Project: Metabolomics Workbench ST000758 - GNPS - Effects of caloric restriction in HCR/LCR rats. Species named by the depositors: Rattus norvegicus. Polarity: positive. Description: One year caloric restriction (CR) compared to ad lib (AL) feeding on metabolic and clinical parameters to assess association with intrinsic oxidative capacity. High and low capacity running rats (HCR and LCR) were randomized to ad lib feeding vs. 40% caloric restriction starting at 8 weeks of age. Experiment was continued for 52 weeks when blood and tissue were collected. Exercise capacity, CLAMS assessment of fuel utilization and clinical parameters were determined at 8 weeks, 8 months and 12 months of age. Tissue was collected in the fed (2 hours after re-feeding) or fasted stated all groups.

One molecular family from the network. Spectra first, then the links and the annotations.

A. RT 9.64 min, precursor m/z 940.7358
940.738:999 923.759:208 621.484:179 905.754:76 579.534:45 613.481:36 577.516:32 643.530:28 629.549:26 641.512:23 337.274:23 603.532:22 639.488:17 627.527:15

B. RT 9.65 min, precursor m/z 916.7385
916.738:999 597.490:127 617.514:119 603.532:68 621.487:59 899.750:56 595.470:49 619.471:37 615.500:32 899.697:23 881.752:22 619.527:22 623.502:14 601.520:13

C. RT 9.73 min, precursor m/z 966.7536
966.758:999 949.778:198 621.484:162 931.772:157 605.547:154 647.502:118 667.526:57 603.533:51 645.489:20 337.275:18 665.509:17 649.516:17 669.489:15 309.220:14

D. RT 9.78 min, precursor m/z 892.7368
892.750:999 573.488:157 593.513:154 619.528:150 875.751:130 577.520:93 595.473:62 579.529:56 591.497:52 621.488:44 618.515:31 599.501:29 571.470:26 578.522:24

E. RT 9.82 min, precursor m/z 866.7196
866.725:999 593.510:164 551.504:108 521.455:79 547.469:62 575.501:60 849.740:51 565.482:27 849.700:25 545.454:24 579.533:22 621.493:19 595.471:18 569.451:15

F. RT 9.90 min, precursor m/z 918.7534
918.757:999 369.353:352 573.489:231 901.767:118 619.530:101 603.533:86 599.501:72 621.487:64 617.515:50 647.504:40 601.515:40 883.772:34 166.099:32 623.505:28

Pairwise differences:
B = D +C2 (24.002)
C = B +C4H2 (50.015)
F = D +C2H2 (26.017)
A = D +C4 (47.999)
D = E +C2H2 (26.017)

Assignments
B: Lipid: TG 56:10 (C59H94O6, [M+NH4]+). Only the total of carbons and double bonds is known.
D: [M+NH4]+ of TG 54:8, C57H94O6 (rule-based lipid annotation).
C: Level 3: TG 60:13 | C63H96O6 | [M+NH4]+.
F: Level 3: TG 56:9 | C59H96O6 | [M+NH4]+.
A: [M+NH4]+ of TG 58:12, C61H94O6 (rule-based lipid annotation).
E: triacylglycerol; TG 52:7; C55H92O6; [M+NH4]+.
